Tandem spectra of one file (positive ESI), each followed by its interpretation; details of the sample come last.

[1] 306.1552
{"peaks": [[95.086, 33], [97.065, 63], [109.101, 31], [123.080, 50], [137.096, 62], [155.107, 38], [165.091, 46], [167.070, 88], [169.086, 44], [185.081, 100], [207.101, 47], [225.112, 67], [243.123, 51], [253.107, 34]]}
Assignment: Ion formula C13H24NO7+; adduct and structure open. (p = 0.96). Elutes at 2.1 min.
Assigned peaks: m/z 95.086 C7H11+; m/z 97.065 C6H9O+; m/z 109.101 C8H13+; m/z 137.096 C9H13O+; m/z 155.107 C9H15O2+; m/z 165.091 C10H13O2+; m/z 167.070 C9H11O3+; m/z 169.086 C9H13O3+; m/z 185.081 C9H13O4+; m/z 207.101 C12H15O3+ loss of CH9NO4; m/z 225.112 C12H17O4+ loss of CH7NO3; m/z 243.123 C12H19O5+ loss of CH5NO2; m/z 253.107 C13H17O5+ loss of 2 H2O + NH3

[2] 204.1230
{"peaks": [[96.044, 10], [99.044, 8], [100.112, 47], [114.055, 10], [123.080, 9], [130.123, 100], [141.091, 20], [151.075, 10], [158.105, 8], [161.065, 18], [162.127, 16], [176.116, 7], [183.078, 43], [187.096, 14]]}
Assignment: Ion formula C9H18NO4+; adduct and structure open. (p = 0.94). Elutes at 2.2 min.
Assigned peaks: m/z 96.044 C5H6NO+; m/z 99.044 C5H7O2+; m/z 100.112 C6H14N+; m/z 114.055 C5H8NO2+ loss of C4H10O2; m/z 130.123 C7H16NO+ loss of C2H2O3; m/z 141.091 C8H13O2+ loss of CH5NO2; m/z 151.075 C9H11O2+ loss of 2 H2O + NH3; m/z 187.096 C9H15O4+ loss of NH3

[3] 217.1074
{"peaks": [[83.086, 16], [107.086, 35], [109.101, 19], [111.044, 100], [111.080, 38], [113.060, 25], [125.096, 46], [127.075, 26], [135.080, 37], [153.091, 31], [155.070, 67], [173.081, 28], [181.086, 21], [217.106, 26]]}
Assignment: Best ion formula, uncertain: C10H17O5+. (p = 0.69). Elutes at 2.2 min.
Assigned peaks: m/z 83.086 C6H11+; m/z 107.086 C8H11+; m/z 109.101 C8H13+; m/z 111.044 C6H7O2+; m/z 111.080 C7H11O+; m/z 113.060 C6H9O2+; m/z 125.096 C8H13O+ loss of C2H4O4; m/z 127.075 C7H11O2+ loss of C3H6O3; m/z 135.080 C9H11O+ loss of CH6O4; m/z 153.091 C9H13O2+ loss of CH2O2 + H2O; m/z 155.070 C8H11O3+ loss of C2H6O2; m/z 173.081 C8H13O4+ loss of C2H4O; m/z 181.086 C10H13O3+ loss of 2 H2O; m/z 217.106 C10H17O5+ (precursor)

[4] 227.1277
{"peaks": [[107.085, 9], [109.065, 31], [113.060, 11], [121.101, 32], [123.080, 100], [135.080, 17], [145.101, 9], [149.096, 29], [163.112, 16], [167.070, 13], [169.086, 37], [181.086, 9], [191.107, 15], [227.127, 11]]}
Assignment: Ion formula C12H19O4+; adduct and structure open. (p = 1.00). Elutes at 2.1 min.
Assigned peaks: m/z 107.085 C8H11+; m/z 109.065 C7H9O+; m/z 113.060 C6H9O2+; m/z 135.080 C9H11O+ loss of C3H8O3; m/z 145.101 C11H13+ loss of CH6O4; m/z 149.096 C10H13O+ loss of C2H6O3; m/z 163.112 C11H15O+ loss of CH2O2 + H2O; m/z 167.070 C9H11O3+ loss of C3H8O; m/z 169.086 C9H13O3+ loss of C3H6O; m/z 181.086 C10H13O3+ loss of C2H6O; m/z 191.107 C12H15O2+ loss of 2 H2O; m/z 227.127 C12H19O4+ (precursor)

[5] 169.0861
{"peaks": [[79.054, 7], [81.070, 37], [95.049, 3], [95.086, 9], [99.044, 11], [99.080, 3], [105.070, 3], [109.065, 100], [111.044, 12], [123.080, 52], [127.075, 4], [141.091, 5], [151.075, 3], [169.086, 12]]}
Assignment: Ion formula C9H13O3+; adduct and structure open. (p = 1.00). Elutes at 2.3 min.
Assigned peaks: m/z 79.054 C6H7+ loss of C3H6O3; m/z 81.070 C6H9+ loss of C3H4O3; m/z 95.086 C7H11+ loss of C2H2O3; m/z 99.044 C5H7O2+ loss of C4H6O; m/z 109.065 C7H9O+ loss of C2H4O2; m/z 111.044 C6H7O2+ loss of C3H6O; m/z 127.075 C7H11O2+ loss of C2H2O; m/z 141.091 C8H13O2+ loss of CO; m/z 169.086 C9H13O3+ (precursor)

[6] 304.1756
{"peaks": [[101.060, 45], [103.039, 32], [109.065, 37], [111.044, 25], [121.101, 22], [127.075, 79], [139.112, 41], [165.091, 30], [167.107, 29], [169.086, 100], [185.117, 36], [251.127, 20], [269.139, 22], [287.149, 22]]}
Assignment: Likely formula C14H22O6 ([M+NH4]+, ion C14H26NO6+). (p = 0.99). Elutes at 2.2 min.
Assigned peaks: m/z 101.060 C5H9O2+; m/z 103.039 C4H7O3+; m/z 109.065 C7H9O+; m/z 111.044 C6H7O2+; m/z 127.075 C7H11O2+; m/z 139.112 C9H15O+; m/z 165.091 C10H13O2+; m/z 167.107 C10H15O2+; m/z 169.086 C9H13O3+; m/z 185.117 C10H17O3+; m/z 251.127 C14H19O4+ loss of 2 H2O + NH3; m/z 269.139 C14H21O5+ loss of H2O + NH3; m/z 287.149 C14H23O6+ loss of NH3

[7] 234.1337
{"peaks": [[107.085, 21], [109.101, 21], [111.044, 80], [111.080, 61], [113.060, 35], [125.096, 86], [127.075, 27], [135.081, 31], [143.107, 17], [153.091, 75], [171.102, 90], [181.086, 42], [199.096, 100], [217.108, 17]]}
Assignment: Ion formula C10H20NO5+; adduct and structure open. (p = 1.00). Elutes at 2.2 min.
Assigned peaks: m/z 107.085 C8H11+; m/z 109.101 C8H13+; m/z 111.044 C6H7O2+; m/z 111.080 C7H11O+; m/z 113.060 C6H9O2+; m/z 125.096 C8H13O+; m/z 127.075 C7H11O2+; m/z 135.081 C9H11O+ loss of CH9NO4; m/z 143.107 C8H15O2+ loss of C2H5NO3; m/z 153.091 C9H13O2+ loss of CH7NO3; m/z 171.102 C9H15O3+ loss of CH5NO2; m/z 181.086 C10H13O3+ loss of 2 H2O + NH3; m/z 199.096 C10H15O4+ loss of H2O + NH3; m/z 217.108 C10H17O5+ loss of NH3

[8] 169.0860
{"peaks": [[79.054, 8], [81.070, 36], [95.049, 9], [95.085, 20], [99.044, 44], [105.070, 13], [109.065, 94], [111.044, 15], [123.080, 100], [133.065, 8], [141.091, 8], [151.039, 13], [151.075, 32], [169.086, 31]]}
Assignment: Ion formula C9H13O3+; adduct and structure open. (p = 1.00) Co-elutes with scan 6, which gives this ion as a fragment: possibly formed in the source. Elutes at 2.2 min.
Assigned peaks: m/z 79.054 C6H7+ loss of C3H6O3; m/z 81.070 C6H9+ loss of C3H4O3; m/z 95.049 C6H7O+ loss of C3H6O2; m/z 95.085 C7H11+ loss of C2H2O3; m/z 99.044 C5H7O2+ loss of C4H6O; m/z 105.070 C8H9+ loss of CH2O2 + H2O; m/z 109.065 C7H9O+ loss of C2H4O2; m/z 111.044 C6H7O2+ loss of C3H6O; m/z 133.065 C9H9O+ loss of 2 H2O; m/z 141.091 C8H13O2+ loss of CO; m/z 151.075 C9H11O2+ loss of H2O; m/z 169.086 C9H13O3+ (precursor)

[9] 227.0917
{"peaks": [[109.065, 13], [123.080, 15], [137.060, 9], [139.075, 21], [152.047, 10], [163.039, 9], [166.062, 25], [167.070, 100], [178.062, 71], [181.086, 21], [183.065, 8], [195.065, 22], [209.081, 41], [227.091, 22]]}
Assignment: Ion formula C11H15O5+; adduct and structure open. (p = 1.00). Elutes at 2.2 min.
Assigned peaks: m/z 109.065 C7H9O+; m/z 137.060 C8H9O2+ loss of C3H6O3; m/z 139.075 C8H11O2+ loss of C3H4O3; m/z 163.039 C9H7O3+ loss of C2H8O2; m/z 166.062 C9H10O3+•; m/z 167.070 C9H11O3+ loss of C2H4O2; m/z 178.062 C10H10O3+•; m/z 181.086 C10H13O3+ loss of CH2O2; m/z 183.065 C9H11O4+ loss of C2H4O; m/z 195.065 C10H11O4+ loss of CH4O; m/z 209.081 C11H13O4+ loss of H2O; m/z 227.091 C11H15O5+ (precursor)

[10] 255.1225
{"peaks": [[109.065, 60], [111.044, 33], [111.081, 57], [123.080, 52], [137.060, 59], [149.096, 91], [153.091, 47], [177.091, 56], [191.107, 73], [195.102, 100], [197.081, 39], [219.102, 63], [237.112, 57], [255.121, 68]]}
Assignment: Likely formula C13H18O5 ([M+H]+, ion C13H19O5+). (p = 0.70). Elutes at 2.3 min.
Assigned peaks: m/z 109.065 C7H9O+; m/z 111.044 C6H7O2+; m/z 111.081 C7H11O+; m/z 137.060 C8H9O2+; m/z 149.096 C10H13O+; m/z 153.091 C9H13O2+; m/z 177.091 C11H13O2+ loss of C2H6O3; m/z 191.107 C12H15O2+ loss of CH2O2 + H2O; m/z 195.102 C11H15O3+ loss of C2H4O2; m/z 197.081 C10H13O4+ loss of C3H6O; m/z 219.102 C13H15O3+ loss of 2 H2O; m/z 237.112 C13H17O4+ loss of H2O; m/z 255.121 C13H19O5+ (precursor)

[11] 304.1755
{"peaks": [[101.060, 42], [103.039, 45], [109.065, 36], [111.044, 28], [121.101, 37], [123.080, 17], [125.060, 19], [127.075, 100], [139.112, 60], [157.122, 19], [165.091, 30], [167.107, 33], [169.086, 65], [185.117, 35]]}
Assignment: Likely formula C14H22O6 ([M+NH4]+, ion C14H26NO6+). (p = 0.99). Elutes at 2.3 min.
Assigned peaks: m/z 101.060 C5H9O2+; m/z 103.039 C4H7O3+; m/z 109.065 C7H9O+; m/z 111.044 C6H7O2+; m/z 125.060 C7H9O2+; m/z 127.075 C7H11O2+; m/z 139.112 C9H15O+; m/z 157.122 C9H17O2+; m/z 165.091 C10H13O2+; m/z 167.107 C10H15O2+; m/z 169.086 C9H13O3+; m/z 185.117 C10H17O3+

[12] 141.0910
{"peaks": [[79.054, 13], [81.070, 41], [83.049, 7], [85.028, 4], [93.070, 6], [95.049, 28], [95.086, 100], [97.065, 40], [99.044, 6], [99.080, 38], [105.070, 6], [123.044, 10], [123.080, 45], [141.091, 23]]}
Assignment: Ion formula C8H13O2+; adduct and structure open. (p = 1.00). Elutes at 2.1 min.
Assigned peaks: m/z 79.054 C6H7+ loss of C2H6O2; m/z 81.070 C6H9+ loss of C2H4O2; m/z 83.049 C5H7O+ loss of C3H6O; m/z 85.028 C4H5O2+ loss of C4H8; m/z 93.070 C7H9+ loss of CH4O2; m/z 95.049 C6H7O+ loss of C2H6O; m/z 95.086 C7H11+ loss of CH2O2; m/z 97.065 C6H9O+ loss of C2H4O; m/z 99.044 C5H7O2+ loss of C3H6; m/z 99.080 C6H11O+ loss of C2H2O; m/z 105.070 C8H9+ loss of 2 H2O; m/z 141.091 C8H13O2+ (precursor)
Candidates, with the chance of each: 3-(oxan-2-yl)propanoic acid, O=C(O)CCC1CCCCO1 as [M+H-H2O]+ (0.22); Dimedone, CC1(C)CC(=O)CC(=O)C1 as [M+H]+ (0.10); 5-(1-hydroxy-2-methylpropyl)oxolan-2-one, CC(C)C(O)C1CCC(=O)O1 as [M+H-H2O]+ (0.06); not listed (0.62)

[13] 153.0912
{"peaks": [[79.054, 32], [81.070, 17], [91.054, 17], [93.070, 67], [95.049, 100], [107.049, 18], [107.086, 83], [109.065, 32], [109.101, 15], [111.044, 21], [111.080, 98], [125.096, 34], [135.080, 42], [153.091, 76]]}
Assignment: Ion formula C9H13O2+; adduct and structure open. (p = 1.00). Elutes at 2.3 min.
Assigned peaks: m/z 79.054 C6H7+ loss of C3H6O2; m/z 81.070 C6H9+ loss of C3H4O2; m/z 91.054 C7H7+ loss of C2H6O2; m/z 93.070 C7H9+ loss of C2H4O2; m/z 95.049 C6H7O+ loss of C3H6O; m/z 107.049 C7H7O+ loss of C2H6O; m/z 107.086 C8H11+ loss of CH2O2; m/z 109.065 C7H9O+ loss of C2H4O; m/z 109.101 C8H13+ loss of CO2; m/z 111.044 C6H7O2+ loss of C3H6; m/z 111.080 C7H11O+ loss of C2H2O; m/z 125.096 C8H13O+ loss of CO; m/z 135.080 C9H11O+ loss of H2O; m/z 153.091 C9H13O2+ (precursor)

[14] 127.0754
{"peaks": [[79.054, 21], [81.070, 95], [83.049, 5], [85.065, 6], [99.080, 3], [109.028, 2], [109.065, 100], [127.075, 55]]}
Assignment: Ion formula C7H11O2+; adduct and structure open. (p = 1.00). Elutes at 2.1 min.
Assigned peaks: m/z 79.054 C6H7+ loss of CH4O2; m/z 81.070 C6H9+ loss of CH2O2; m/z 83.049 C5H7O+ loss of C2H4O; m/z 85.065 C5H9O+ loss of C2H2O; m/z 109.065 C7H9O+ loss of H2O; m/z 127.075 C7H11O2+ (precursor)

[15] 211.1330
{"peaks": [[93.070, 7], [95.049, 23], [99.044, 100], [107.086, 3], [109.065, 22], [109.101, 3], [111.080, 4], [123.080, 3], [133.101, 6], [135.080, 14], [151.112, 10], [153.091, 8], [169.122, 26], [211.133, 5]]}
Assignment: Ion formula C12H19O3+; adduct and structure open. (p = 1.00). Elutes at 2.3 min.
Assigned peaks: m/z 93.070 C7H9+; m/z 95.049 C6H7O+; m/z 99.044 C5H7O2+; m/z 109.065 C7H9O+; m/z 133.101 C10H13+ loss of C2H6O3; m/z 135.080 C9H11O+ loss of C3H8O2; m/z 151.112 C10H15O+ loss of C2H4O2; m/z 153.091 C9H13O2+ loss of C3H6O; m/z 169.122 C10H17O2+ loss of C2H2O; m/z 211.133 C12H19O3+ (precursor)

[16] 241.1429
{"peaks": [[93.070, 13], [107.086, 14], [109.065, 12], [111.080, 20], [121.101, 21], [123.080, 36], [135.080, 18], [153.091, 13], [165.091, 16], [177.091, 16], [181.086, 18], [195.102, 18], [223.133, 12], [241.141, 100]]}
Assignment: Unknown. Elutes at 2.3 min.

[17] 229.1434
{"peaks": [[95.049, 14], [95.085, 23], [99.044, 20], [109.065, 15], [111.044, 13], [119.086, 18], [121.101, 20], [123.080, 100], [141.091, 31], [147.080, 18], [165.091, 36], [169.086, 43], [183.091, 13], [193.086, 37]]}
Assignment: Likely formula C12H20O4 ([M+H]+, ion C12H21O4+). (p = 0.94). Elutes at 2.3 min.
Assigned peaks: m/z 95.049 C6H7O+; m/z 95.085 C7H11+; m/z 99.044 C5H7O2+; m/z 109.065 C7H9O+; m/z 111.044 C6H7O2+; m/z 119.086 C9H11+; m/z 141.091 C8H13O2+ loss of C4H8O2; m/z 147.080 C10H11O+ loss of C2H10O3; m/z 165.091 C10H13O2+ loss of C2H8O2; m/z 169.086 C9H13O3+ loss of C3H8O

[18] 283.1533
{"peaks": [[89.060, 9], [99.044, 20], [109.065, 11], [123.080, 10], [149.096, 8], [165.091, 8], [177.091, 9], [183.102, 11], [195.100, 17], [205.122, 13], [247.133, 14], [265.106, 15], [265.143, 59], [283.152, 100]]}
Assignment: Unknown. Elutes at 2.3 min.

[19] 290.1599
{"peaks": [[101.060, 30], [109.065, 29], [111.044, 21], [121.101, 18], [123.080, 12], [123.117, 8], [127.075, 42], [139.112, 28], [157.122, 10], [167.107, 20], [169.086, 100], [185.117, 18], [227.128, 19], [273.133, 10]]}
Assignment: Ion formula C13H24NO6+; adduct and structure open. (p = 0.99). Elutes at 2.2 min.
Assigned peaks: m/z 101.060 C5H9O2+; m/z 109.065 C7H9O+; m/z 111.044 C6H7O2+; m/z 123.117 C9H15+; m/z 127.075 C7H11O2+; m/z 139.112 C9H15O+; m/z 157.122 C9H17O2+; m/z 167.107 C10H15O2+; m/z 169.086 C9H13O3+; m/z 185.117 C10H17O3+; m/z 227.128 C12H19O4+ loss of CH5NO2; m/z 273.133 C13H21O6+ loss of NH3

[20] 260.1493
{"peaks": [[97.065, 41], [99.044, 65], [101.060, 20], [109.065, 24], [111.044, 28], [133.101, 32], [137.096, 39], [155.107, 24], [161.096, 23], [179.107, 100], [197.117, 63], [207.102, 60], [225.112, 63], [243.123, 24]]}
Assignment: Ion formula C12H22NO5+; adduct and structure open. (p = 1.00). Elutes at 2.3 min.
Assigned peaks: m/z 97.065 C6H9O+; m/z 99.044 C5H7O2+; m/z 101.060 C5H9O2+; m/z 109.065 C7H9O+; m/z 111.044 C6H7O2+; m/z 133.101 C10H13+; m/z 137.096 C9H13O+; m/z 155.107 C9H15O2+; m/z 161.096 C11H13O+ loss of CH9NO4; m/z 179.107 C11H15O2+ loss of CH7NO3; m/z 197.117 C11H17O3+ loss of CH5NO2; m/z 207.102 C12H15O3+ loss of 2 H2O + NH3; m/z 225.112 C12H17O4+ loss of H2O + NH3; m/z 243.123 C12H19O5+ loss of NH3

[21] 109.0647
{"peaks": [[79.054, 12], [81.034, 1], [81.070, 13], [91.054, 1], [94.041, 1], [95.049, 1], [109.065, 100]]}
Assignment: Ion formula C7H9O+; adduct and structure open. (p = 1.00). Elutes at 2.2 min.
Assigned peaks: m/z 79.054 C6H7+ loss of CH2O; m/z 81.034 C5H5O+ loss of C2H4; m/z 81.070 C6H9+ loss of CO; m/z 91.054 C7H7+ loss of H2O; m/z 95.049 C6H7O+ loss of CH2; m/z 109.065 C7H9O+ (precursor)

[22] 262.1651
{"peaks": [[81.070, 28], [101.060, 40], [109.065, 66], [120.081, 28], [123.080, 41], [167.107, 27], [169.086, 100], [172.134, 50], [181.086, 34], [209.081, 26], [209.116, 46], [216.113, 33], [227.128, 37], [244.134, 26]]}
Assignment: Ion formula C12H24NO5+; adduct and structure open. (p = 0.99). Elutes at 2.1 min.
Assigned peaks: m/z 81.070 C6H9+; m/z 101.060 C5H9O2+; m/z 109.065 C7H9O+; m/z 167.107 C10H15O2+ loss of C2H9NO3; m/z 169.086 C9H13O3+ loss of C3H11NO2; m/z 172.134 C9H18NO2+ loss of C3H6O3; m/z 181.086 C10H13O3+ loss of C2H11NO2; m/z 209.116 C12H17O3+ loss of 2 H2O + NH3; m/z 227.128 C12H19O4+ loss of H2O + NH3

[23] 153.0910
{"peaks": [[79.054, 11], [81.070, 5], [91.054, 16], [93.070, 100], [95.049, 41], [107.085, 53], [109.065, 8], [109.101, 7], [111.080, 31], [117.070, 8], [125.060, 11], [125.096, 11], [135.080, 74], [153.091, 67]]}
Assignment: Ion formula C9H13O2+; adduct and structure open. (p = 1.00). Elutes at 2.2 min.
Assigned peaks: m/z 79.054 C6H7+ loss of C3H6O2; m/z 81.070 C6H9+ loss of C3H4O2; m/z 91.054 C7H7+ loss of C2H6O2; m/z 93.070 C7H9+ loss of C2H4O2; m/z 95.049 C6H7O+ loss of C3H6O; m/z 107.085 C8H11+ loss of CH2O2; m/z 109.065 C7H9O+ loss of C2H4O; m/z 109.101 C8H13+ loss of CO2; m/z 111.080 C7H11O+ loss of C2H2O; m/z 117.070 C9H9+ loss of 2 H2O; m/z 125.060 C7H9O2+ loss of C2H4; m/z 125.096 C8H13O+ loss of CO; m/z 135.080 C9H11O+ loss of H2O; m/z 153.091 C9H13O2+ (precursor)

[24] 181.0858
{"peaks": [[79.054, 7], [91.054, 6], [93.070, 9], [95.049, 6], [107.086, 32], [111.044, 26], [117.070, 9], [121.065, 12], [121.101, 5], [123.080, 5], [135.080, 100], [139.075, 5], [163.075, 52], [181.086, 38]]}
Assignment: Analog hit: 3,4-dihydroxyphenylglycol | OCC(O)c1ccc(O)c(O)c1 | [M+H-H2O]+ | delta +28.0313 | +C2H4. Ion formula C10H13O3+. The formula is firmer than the structure. Co-elutes with scan 22, which gives this ion as a fragment: possibly formed in the source. Elutes at 2.1 min.
Assigned peaks: m/z 79.054 C6H7+; m/z 93.070 C7H9+ loss of C3H4O3; m/z 95.049 C6H7O+ loss of C4H6O2; m/z 107.086 C8H11+ loss of C2H2O3; m/z 111.044 C6H7O2+ loss of C4H6O; m/z 121.065 C8H9O+ loss of C2H4O2; m/z 135.080 C9H11O+ loss of CH2O2; m/z 139.075 C8H11O2+ loss of C2H2O; m/z 163.075 C10H11O2+ loss of H2O; m/z 181.086 C10H13O3+ (precursor)

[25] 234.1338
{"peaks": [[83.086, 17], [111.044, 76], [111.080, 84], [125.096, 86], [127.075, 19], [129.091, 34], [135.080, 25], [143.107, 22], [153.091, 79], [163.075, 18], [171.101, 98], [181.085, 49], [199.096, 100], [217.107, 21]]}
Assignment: Ion formula C10H20NO5+; adduct and structure open. (p = 1.00). Elutes at 2.1 min.
Assigned peaks: m/z 83.086 C6H11+; m/z 111.044 C6H7O2+; m/z 111.080 C7H11O+; m/z 125.096 C8H13O+; m/z 127.075 C7H11O2+; m/z 129.091 C7H13O2+; m/z 135.080 C9H11O+ loss of CH9NO4; m/z 143.107 C8H15O2+ loss of C2H5NO3; m/z 153.091 C9H13O2+ loss of CH7NO3; m/z 163.075 C10H11O2+ loss of H9NO3; m/z 171.101 C9H15O3+ loss of CH5NO2; m/z 181.085 C10H13O3+ loss of 2 H2O + NH3; m/z 199.096 C10H15O4+ loss of H2O + NH3; m/z 217.107 C10H17O5+ loss of NH3

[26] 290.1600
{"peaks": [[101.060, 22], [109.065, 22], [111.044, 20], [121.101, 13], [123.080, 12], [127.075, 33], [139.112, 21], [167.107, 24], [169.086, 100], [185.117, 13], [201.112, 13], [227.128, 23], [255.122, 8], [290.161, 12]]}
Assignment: Ion formula C13H24NO6+; adduct and structure open. (p = 0.99). Elutes at 2.1 min.
Assigned peaks: m/z 101.060 C5H9O2+; m/z 109.065 C7H9O+; m/z 111.044 C6H7O2+; m/z 127.075 C7H11O2+; m/z 139.112 C9H15O+; m/z 167.107 C10H15O2+; m/z 169.086 C9H13O3+; m/z 185.117 C10H17O3+; m/z 201.112 C10H17O4+ loss of C3H7NO2; m/z 227.128 C12H19O4+ loss of CH5NO2; m/z 255.122 C13H19O5+ loss of H2O + NH3; m/z 290.161 C13H24NO6+ (precursor)

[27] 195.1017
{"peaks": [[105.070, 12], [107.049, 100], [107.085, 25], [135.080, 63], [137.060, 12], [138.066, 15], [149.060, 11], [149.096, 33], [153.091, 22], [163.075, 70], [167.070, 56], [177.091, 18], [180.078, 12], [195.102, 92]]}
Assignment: Ion formula C11H15O3+; adduct and structure open. (p = 1.00). Elutes at 2.1 min.
Assigned peaks: m/z 105.070 C8H9+ loss of C3H6O3; m/z 107.049 C7H7O+ loss of C4H8O2; m/z 107.085 C8H11+ loss of C3H4O3; m/z 135.080 C9H11O+ loss of C2H4O2; m/z 137.060 C8H9O2+ loss of C3H6O; m/z 149.060 C9H9O2+ loss of C2H6O; m/z 149.096 C10H13O+ loss of CH2O2; m/z 153.091 C9H13O2+ loss of C2H2O; m/z 163.075 C10H11O2+ loss of CH4O; m/z 167.070 C9H11O3+ loss of C2H4; m/z 177.091 C11H13O2+ loss of H2O; m/z 180.078 C10H12O3+•; m/z 195.102 C11H15O3+ (precursor)

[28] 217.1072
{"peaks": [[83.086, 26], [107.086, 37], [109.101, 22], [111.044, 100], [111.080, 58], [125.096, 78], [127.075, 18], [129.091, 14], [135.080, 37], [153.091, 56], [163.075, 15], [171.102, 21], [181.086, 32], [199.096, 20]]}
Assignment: Ion formula C10H17O5+; adduct and structure open. (p = 1.00). Elutes at 2.1 min.
Assigned peaks: m/z 83.086 C6H11+; m/z 107.086 C8H11+; m/z 109.101 C8H13+; m/z 111.044 C6H7O2+; m/z 111.080 C7H11O+; m/z 125.096 C8H13O+ loss of C2H4O4; m/z 127.075 C7H11O2+ loss of C3H6O3; m/z 129.091 C7H13O2+ loss of C3H4O3; m/z 135.080 C9H11O+ loss of CH6O4; m/z 153.091 C9H13O2+ loss of CH2O2 + H2O; m/z 163.075 C10H11O2+ loss of 3 H2O; m/z 171.102 C9H15O3+ loss of CH2O2; m/z 181.086 C10H13O3+ loss of 2 H2O; m/z 199.096 C10H15O4+ loss of H2O

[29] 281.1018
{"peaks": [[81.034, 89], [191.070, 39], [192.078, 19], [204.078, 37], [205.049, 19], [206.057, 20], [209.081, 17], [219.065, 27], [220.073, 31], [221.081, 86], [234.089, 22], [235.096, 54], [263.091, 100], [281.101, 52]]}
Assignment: Ion formula C14H17O6+; adduct and structure open. (p = 0.99). Elutes at 2.1 min.
Assigned peaks: m/z 81.034 C5H5O+; m/z 191.070 C11H11O3+ loss of C3H6O3; m/z 192.078 C11H12O3+•; m/z 204.078 C12H12O3+•; m/z 205.049 C11H9O4+ loss of C3H8O2; m/z 206.057 C11H10O4+•; m/z 209.081 C11H13O4+ loss of C3H4O2; m/z 219.065 C12H11O4+ loss of C2H6O2; m/z 220.073 C12H12O4+•; m/z 221.081 C12H13O4+ loss of C2H4O2; m/z 234.089 C13H14O4+•; m/z 235.096 C13H15O4+ loss of CH2O2; m/z 263.091 C14H15O5+ loss of H2O; m/z 281.101 C14H17O6+ (precursor)

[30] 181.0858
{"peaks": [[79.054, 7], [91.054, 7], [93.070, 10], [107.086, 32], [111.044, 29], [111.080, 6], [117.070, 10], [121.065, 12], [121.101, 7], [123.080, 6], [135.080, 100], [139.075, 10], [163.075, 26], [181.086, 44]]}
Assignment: Ion formula C10H13O3+; adduct and structure open. (p = 1.00). Elutes at 2.3 min.
Assigned peaks: m/z 79.054 C6H7+; m/z 91.054 C7H7+ loss of C3H6O3; m/z 93.070 C7H9+ loss of C3H4O3; m/z 107.086 C8H11+ loss of C2H2O3; m/z 111.044 C6H7O2+ loss of C4H6O; m/z 111.080 C7H11O+ loss of C3H2O2; m/z 117.070 C9H9+ loss of CH2O2 + H2O; m/z 121.065 C8H9O+ loss of C2H4O2; m/z 135.080 C9H11O+ loss of CH2O2; m/z 139.075 C8H11O2+ loss of C2H2O; m/z 163.075 C10H11O2+ loss of H2O; m/z 181.086 C10H13O3+ (precursor)

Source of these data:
Study organism: Homo sapiens
Instrument: Q Exactive
Setting: house
Material: surface swab
Extract: ethanol
Dataset: Homechem LCMS data
Tags: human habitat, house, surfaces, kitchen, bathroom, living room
